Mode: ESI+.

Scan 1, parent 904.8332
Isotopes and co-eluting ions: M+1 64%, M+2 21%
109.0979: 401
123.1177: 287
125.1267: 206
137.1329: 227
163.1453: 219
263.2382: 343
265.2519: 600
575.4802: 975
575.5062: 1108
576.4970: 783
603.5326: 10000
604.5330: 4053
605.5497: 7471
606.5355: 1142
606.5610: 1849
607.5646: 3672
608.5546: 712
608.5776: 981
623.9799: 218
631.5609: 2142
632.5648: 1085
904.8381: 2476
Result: Main product ions: 632.5648 C40H74NO4+, 607.5646 C39H75O4+, 605.5497 C39H73O4+, 603.5326 C39H71O4+, 576.4970 C36H66NO4+, 575.5062 C37H67O4+. The ion is C57H110NO6+. Class: Glycerolipids. tR 9.4 min. Energy setting: 20.

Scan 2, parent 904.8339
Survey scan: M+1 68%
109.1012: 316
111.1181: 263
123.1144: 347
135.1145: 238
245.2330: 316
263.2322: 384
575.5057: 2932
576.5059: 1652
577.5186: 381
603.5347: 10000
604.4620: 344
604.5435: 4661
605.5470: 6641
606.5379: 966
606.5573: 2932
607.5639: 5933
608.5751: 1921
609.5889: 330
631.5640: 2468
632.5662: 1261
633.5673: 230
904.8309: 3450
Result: Peaks explained: 631.5640 C41H75O4+, 607.5639 C39H75O4+, 605.5470 C39H73O4+, 603.5347 C39H71O4+, 575.5057 C37H67O4+. [M+NH4]+ of TG 54:2, C57H106O6 (rule-based lipid annotation). Sum composition; the individual chains are not resolved. tR 9.4 min. Energy setting: 20.

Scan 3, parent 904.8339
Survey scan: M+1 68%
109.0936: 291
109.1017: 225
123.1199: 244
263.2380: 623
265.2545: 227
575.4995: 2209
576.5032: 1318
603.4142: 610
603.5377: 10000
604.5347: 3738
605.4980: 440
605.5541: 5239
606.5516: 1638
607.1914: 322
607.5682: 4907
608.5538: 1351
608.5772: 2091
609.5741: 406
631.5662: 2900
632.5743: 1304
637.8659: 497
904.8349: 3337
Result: Fragment formulas: 631.5662 C41H75O4+, 607.5682 C39H75O4+, 603.5377 C39H71O4+, 263.2380 C18H31O+. triacylglycerol; TG 54:2; C57H106O6; [M+NH4]+. Only the total of carbons and double bonds is known. tR 9.4 min. Energy setting: 20.

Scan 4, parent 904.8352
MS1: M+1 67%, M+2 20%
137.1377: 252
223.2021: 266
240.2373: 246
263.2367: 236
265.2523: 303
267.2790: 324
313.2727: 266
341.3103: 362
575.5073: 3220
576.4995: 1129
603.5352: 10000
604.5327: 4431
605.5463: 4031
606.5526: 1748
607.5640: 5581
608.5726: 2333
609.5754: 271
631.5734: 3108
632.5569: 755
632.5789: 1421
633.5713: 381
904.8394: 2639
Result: Fragments: 607.5640 C39H75O4+, 604.5327 C38H70NO4+, 603.5352 C39H71O4+, 576.4995 C36H66NO4+. The ion is C57H110NO6+. Class: Glycerolipids. tR 9.4 min. Energy setting: 20.

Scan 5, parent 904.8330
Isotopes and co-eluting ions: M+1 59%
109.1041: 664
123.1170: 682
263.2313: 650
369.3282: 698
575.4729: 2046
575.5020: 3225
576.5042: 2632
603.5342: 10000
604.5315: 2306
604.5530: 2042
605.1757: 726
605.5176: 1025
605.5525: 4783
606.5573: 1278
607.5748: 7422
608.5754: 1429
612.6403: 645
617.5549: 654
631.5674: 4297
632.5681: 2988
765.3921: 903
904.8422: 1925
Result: Assigned ions: 631.5674 C41H75O4+, 605.5525 C39H73O4+, 604.5530 C35H74NO6+, 604.5315 C38H70NO4+, 603.5342 C39H71O4+, 575.5020 C37H67O4+. The ion is C57H110NO6+. Class: Glycerolipids. tR 9.5 min. Energy setting: 20.

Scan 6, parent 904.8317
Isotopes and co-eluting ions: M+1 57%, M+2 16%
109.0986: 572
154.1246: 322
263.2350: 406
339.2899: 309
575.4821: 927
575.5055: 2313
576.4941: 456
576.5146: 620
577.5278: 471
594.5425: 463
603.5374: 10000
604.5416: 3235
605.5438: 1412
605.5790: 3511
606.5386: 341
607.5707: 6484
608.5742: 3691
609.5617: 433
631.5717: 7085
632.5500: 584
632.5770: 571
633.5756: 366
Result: Fragments: 603.5374 C39H71O4+, 594.5425 C37H72NO4+, 575.5055 C37H67O4+. The ion is C57H110NO6+. Class: Glycerolipids. tR 9.5 min. Energy setting: 20.

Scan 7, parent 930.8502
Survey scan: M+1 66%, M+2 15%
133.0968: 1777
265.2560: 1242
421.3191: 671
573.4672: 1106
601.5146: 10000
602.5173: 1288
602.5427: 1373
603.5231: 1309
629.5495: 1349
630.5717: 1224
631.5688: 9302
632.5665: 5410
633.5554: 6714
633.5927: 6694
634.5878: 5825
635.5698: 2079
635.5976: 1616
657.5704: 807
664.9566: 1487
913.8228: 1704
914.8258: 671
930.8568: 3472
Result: Assigned ions: 913.8228 C59H109O6+, 631.5688 C41H75O4+, 629.5495 C41H73O4+. Lipid: TG 56:3 (C59H108O6, [M+NH4]+). Only the total of carbons and double bonds is known. tR 9.5 min. Energy setting: 20.

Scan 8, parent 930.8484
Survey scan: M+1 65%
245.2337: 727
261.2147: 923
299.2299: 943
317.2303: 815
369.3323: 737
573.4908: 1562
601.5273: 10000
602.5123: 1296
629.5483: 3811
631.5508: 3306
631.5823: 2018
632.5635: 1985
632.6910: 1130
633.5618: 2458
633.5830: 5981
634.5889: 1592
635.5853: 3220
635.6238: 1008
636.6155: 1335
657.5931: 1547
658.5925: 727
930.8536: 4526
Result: Assigned ions: 633.5830 C41H77O4+, 632.5635 C40H74NO4+, 629.5483 C41H73O4+, 602.5123 C38H68NO4+, 573.4908 C37H65O4+. The ion is C59H112NO6+. Class: Glycerolipids. tR 9.5 min. Energy setting: 20.

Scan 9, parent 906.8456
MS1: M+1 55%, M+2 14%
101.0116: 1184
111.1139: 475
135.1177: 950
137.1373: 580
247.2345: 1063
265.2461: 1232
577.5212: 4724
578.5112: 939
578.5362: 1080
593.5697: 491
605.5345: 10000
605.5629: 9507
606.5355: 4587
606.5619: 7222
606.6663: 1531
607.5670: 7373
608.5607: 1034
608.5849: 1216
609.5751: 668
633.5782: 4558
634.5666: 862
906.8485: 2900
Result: Fragment formulas: 607.5670 C39H75O4+, 577.5212 C37H69O4+. The ion is C57H112NO6+. Class: Glycerolipids. tR 9.7 min. Energy setting: 20.

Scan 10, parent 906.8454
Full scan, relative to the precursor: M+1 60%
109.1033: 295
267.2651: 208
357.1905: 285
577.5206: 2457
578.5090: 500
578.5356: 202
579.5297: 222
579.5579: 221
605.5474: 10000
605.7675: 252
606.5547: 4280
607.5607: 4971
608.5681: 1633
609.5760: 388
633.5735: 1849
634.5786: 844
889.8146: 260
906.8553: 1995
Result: Fragment formulas: 605.5474 C39H73O4+, 577.5206 C37H69O4+. triacylglycerol; TG 54:1; C57H108O6; [M+NH4]+. tR 9.7 min. Energy setting: 20.

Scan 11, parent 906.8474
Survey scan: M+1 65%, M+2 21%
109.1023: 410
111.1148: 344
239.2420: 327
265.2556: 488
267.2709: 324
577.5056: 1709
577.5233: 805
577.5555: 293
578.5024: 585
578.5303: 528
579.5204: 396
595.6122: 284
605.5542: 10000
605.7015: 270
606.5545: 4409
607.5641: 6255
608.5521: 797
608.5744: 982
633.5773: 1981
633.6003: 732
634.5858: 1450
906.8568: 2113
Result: [M+NH4]+ of TG 54:1, C57H108O6 (rule-based lipid annotation). Sum composition; the individual chains are not resolved. tR 9.7 min. Energy setting: 20.

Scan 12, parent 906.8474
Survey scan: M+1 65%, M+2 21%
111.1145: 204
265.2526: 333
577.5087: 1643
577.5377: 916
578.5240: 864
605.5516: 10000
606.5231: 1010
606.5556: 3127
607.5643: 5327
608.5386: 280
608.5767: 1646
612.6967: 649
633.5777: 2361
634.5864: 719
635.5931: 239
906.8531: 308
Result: Fragment formulas: 607.5643 C39H75O4+, 605.5516 C39H73O4+. Lipid: TG 54:1 (C57H108O6, [M+NH4]+). tR 9.7 min. Energy setting: 20.

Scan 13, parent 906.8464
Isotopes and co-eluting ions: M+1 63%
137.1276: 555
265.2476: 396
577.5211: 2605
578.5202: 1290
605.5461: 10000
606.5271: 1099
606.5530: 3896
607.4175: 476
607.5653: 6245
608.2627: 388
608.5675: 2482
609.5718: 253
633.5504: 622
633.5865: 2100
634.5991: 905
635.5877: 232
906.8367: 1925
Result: Fragments: 607.5653 C39H75O4+, 577.5211 C37H69O4+. [M+NH4]+ of TG 54:1, C57H108O6 (rule-based lipid annotation). tR 9.8 min. Energy setting: 20.

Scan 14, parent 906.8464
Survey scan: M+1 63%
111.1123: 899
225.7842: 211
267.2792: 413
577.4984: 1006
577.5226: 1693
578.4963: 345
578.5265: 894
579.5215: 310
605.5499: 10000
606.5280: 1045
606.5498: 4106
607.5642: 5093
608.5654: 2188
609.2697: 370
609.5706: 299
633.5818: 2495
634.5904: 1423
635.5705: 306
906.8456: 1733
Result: Fragment formulas: 607.5642 C39H75O4+, 605.5499 C39H73O4+. Level 3: TG 54:1 | C57H108O6 | [M+NH4]+. Only the total of carbons and double bonds is known. tR 9.8 min. Energy setting: 20.

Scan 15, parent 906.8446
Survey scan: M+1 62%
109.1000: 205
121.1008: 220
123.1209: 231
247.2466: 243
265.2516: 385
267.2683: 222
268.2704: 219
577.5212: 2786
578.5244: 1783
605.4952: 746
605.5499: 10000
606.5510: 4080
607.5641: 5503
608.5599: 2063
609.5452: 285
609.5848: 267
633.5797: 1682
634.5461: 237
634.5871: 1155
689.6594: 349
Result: Assigned ions: 633.5797 C41H77O4+, 608.5599 C38H74NO4+, 607.5641 C39H75O4+, 605.5499 C39H73O4+, 577.5212 C37H69O4+. The ion is C57H112NO6+. Class: Glycerolipids. tR 9.8 min. Energy setting: 20.

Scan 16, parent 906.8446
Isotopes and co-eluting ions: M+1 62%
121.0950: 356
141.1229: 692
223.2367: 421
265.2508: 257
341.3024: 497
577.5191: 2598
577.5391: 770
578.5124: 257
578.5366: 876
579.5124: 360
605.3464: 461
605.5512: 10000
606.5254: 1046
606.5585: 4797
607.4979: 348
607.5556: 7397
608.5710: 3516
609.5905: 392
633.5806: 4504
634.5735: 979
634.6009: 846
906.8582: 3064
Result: Fragment formulas: 634.5735 C40H76NO4+, 633.5806 C41H77O4+, 605.5512 C39H73O4+, 577.5191 C37H69O4+. The ion is C57H112NO6+. Class: Glycerolipids. tR 9.8 min. Energy setting: 20.

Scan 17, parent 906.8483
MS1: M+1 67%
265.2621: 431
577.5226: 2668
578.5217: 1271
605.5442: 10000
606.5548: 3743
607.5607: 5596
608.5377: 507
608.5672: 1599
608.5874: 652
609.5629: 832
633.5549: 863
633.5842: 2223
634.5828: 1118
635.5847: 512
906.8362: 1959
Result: Level 3: TG 54:1 | C57H108O6 | [M+NH4]+. Only the total of carbons and double bonds is known. tR 9.8 min. Energy setting: 20.

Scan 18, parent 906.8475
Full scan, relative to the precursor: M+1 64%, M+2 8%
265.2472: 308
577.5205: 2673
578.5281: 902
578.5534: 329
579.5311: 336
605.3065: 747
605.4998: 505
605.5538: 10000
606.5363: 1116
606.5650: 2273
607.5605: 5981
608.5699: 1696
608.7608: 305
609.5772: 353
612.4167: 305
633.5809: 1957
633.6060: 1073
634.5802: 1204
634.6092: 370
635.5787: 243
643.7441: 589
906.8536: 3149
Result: Peaks explained: 634.5802 C40H76NO4+, 633.5809 C41H77O4+, 605.5538 C39H73O4+, 577.5205 C37H69O4+. Lipid: TG 54:1 (C57H108O6, [M+NH4]+). Sum composition; the individual chains are not resolved. tR 9.8 min. Energy setting: 20.

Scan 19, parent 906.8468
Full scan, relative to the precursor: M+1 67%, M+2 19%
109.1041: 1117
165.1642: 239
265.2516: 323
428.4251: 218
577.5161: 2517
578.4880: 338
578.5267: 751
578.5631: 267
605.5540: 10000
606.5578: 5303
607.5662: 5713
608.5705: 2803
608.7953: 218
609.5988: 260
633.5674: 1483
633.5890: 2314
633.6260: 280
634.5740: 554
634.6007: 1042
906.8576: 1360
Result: Fragments: 634.5740 C40H76NO4+, 607.5662 C39H75O4+, 605.5540 C39H73O4+, 577.5161 C37H69O4+. [M+NH4]+ of TG 54:1, C57H108O6 (rule-based lipid annotation). Sum composition; the individual chains are not resolved. tR 9.8 min. Energy setting: 20.

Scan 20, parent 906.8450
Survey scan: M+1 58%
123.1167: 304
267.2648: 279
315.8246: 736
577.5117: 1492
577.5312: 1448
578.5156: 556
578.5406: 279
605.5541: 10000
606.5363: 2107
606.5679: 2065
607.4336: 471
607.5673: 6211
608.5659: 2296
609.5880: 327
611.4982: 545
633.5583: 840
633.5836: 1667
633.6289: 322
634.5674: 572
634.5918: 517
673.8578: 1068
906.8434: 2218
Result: Peaks explained: 633.5836 C41H77O4+, 607.5673 C39H75O4+. Lipid: TG 54:1 (C57H108O6, [M+NH4]+). Sum composition; the individual chains are not resolved. tR 9.8 min. Energy setting: 20.

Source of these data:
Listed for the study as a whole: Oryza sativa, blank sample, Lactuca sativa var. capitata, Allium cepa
Instrument: Waters Xevo G2 Q-Tof
Run details: tissue: spike inflorescence; organism: Zingiber mioga
Project: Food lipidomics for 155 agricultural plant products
